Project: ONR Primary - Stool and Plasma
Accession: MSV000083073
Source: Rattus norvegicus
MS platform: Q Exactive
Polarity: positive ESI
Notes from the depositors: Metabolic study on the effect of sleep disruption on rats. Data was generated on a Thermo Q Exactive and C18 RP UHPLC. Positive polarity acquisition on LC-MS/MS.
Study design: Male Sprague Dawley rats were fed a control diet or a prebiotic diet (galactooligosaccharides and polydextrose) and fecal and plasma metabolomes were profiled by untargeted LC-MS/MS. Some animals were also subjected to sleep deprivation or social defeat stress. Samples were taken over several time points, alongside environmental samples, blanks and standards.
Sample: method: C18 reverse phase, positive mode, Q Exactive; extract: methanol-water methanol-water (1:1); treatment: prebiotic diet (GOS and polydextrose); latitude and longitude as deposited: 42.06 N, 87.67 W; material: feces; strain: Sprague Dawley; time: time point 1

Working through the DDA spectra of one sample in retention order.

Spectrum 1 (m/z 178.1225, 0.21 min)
strong (>30%): 178.122 [C11H16NO+ (precursor)] 119.049 [C8H7O+ (loss of C3H9N)]
medium (5-30%): 98.985 91.055 [C7H7+ (loss of C4H9NO)] 89.931 75.906 75.901 58.066 [C3H8N+ (loss of C8H8O)]
Ion formula C11H16NO+; adduct and structure open. Confidence 1.00.
Candidates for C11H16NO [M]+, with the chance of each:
  (3-formylphenyl)methyl-trimethylazanium, C[N+](C)(C)Cc1cccc(C=O)c1, p=0.34
  (2-formylphenyl)methyl-trimethylazanium, C[N+](C)(C)Cc1ccccc1C=O, p=0.27
  trimethyl(phenacyl)azanium, C[N+](C)(C)CC(=O)c1ccccc1, p=0.16
  (4-formylphenyl)methyl-trimethylazanium, C[N+](C)(C)Cc1ccc(C=O)cc1, p=0.04
  not listed, p=0.19

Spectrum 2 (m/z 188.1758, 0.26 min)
strong (>30%): 188.176 [C9H22N3O+ (precursor)] 171.149 [C9H19N2O+ (loss of NH3)] 114.092 [C6H12NO+ (loss of C3H10N2)] 100.076 [C5H10NO+ (*CCCNC(C)=O)] 72.081 [C4H10N+ (*CCCCN)]
medium (5-30%): 184.012 147.014 130.086 129.102 [C6H13N2O+ (*CNCCCNC(C)=O)] 128.071 117.102 [C5H13N2O+ (*NCCCNC(C)=O)] 112.112 [C7H14N+ (loss of C2H8N2O)] 84.081 [C5H10N+ (loss of C4H12N2O)] 58.066 [C3H8N+ (loss of C6H14N2O)]
Neutral formula C9H21N3O ([M+H]+); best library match N1-Acetylspermidine, SMILES CC(=O)NCCCNCCCCN. Class: Organic acids and derivatives > Carboximidic acids and derivatives.

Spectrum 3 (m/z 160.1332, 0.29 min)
strong (>30%): 160.133 [C8H18NO2+ (precursor)] 101.060 [C5H9O2+ (loss of C3H9N)] 60.081 [C3H10N+ (loss of C5H8O2)]
medium (5-30%): 133.035 83.050 [C5H7O+ (loss of C3H11NO)] 55.055 [C4H7+ (loss of C4H11NO2)]
weak (<5%): 151.045 70.066 59.050 [C3H7O+ (loss of C5H11NO)]
Ion formula C8H18NO2+; adduct and structure open. Confidence 1.00.

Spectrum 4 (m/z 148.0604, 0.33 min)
strong (>30%): 102.055 [C4H8NO2+ (loss of CH2O2)] 84.081 84.045 [C4H6NO+ (loss of CH2O2 + H2O)]
medium (5-30%): 130.086 130.050 [C5H8NO3+ (loss of H2O)]
weak (<5%): 148.060 [C5H10NO4+ (precursor)] 101.116 85.085 85.048
Tentative: glutamic acid (C5H9NO4, [M+H]+), NC(CCC(=O)O)C(=O)O, or a close isomer. Class: Carboxylic acids and derivatives.

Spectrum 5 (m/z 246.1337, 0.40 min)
strong (>30%): 246.133 [C11H20NO5+ (precursor)] 228.122 200.128 [C10H18NO3+ (loss of CH2O2)] 147.113 86.097 [C5H12N+ (loss of C6H8O5)] 84.081 [C5H10N+ (loss of C6H10O5)] 72.081 [C4H10N+ (loss of C7H10O5)]
medium (5-30%): 199.144 182.117 [C10H16NO2+ (loss of CH2O2 + H2O)] 131.058 130.086 [C6H12NO2+ (loss of C5H8O3)] 129.102 116.071 [C5H10NO2+ (loss of C6H10O3)] 70.066 [C4H8N+ (loss of C7H12O5)]
Ion formula C11H20NO5+; adduct and structure open. Likely class: Carboxylic acids and derivatives. Confidence 0.99.

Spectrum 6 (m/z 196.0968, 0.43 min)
strong (>30%): 196.096 [C10H14NO3+ (precursor)] 168.102 [C9H14NO2+ (loss of CO)] 96.045 [C5H6NO+ (loss of C5H8O2)] 84.081 [C5H10N+ (loss of C5H4O3)]
medium (5-30%): 191.040 179.118 125.071 120.081 [C8H10N+ (loss of C2H4O3)] 110.060 [C6H8NO+ (loss of C4H6O2)] 101.060 [C5H9O2+ (loss of C5H5NO)] 86.097 84.045 [C4H6NO+ (loss of C6H8O2)] 70.066 [C4H8N+ (loss of C6H6O3)] 55.055 [C4H7+ (loss of C6H7NO3)]
Ion formula C10H14NO3+; adduct and structure open. Confidence 0.98.

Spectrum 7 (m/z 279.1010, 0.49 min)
strong (>30%): 150.058 [C5H12NO2S+ (loss of C5H7NO3)] 133.032 [C5H9O2S+ (loss of C5H10N2O3)] 104.053 [C4H10NS+ (loss of C6H9NO5)] 84.045 [C4H6NO+ (loss of C6H13NO4S)] 70.066
medium (5-30%): 279.099 [C10H19N2O5S+ (precursor)] 216.069 [C9H14NO3S+ (loss of CH5NO2)] 168.065 [C8H10NO3+ (loss of C2H9NO2S)] 130.086 130.050 [C5H8NO3+ (loss of C5H11NO2S)] 102.055 [C4H8NO2+ (loss of C6H11NO3S)] 86.097 84.081 56.050 [C3H6N+]
[M+H]+ of C10H18N2O5S. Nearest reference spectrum gamma-Glutamylmethionine, C(CSC)C(N=C(O)CCC(N)C(=O)O)C(=O)O; the fit is partial, so an isomer is as likely. Belongs to Organic acids and derivatives > Carboxylic acids and derivatives.

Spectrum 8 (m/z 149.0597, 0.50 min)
strong (>30%): 107.049 [C7H7O+ (loss of C2H2O)] 103.055 [C8H7+ (loss of CH2O2)] 79.055 [C6H7+ (loss of C3H2O2)]
medium (5-30%): 149.060 [C9H9O2+ (precursor)] 131.049 [C9H7O+ (loss of H2O)] 121.065 [C8H9O+ (loss of CO)] 93.070 [C7H9+ (loss of C2O2)] 84.045 56.050
weak (<5%): 133.032 104.059 104.052 102.055 91.055
Ion C9H9O2+, likely [M+H]+ of C9H8O2; structure open. Confidence 0.99.
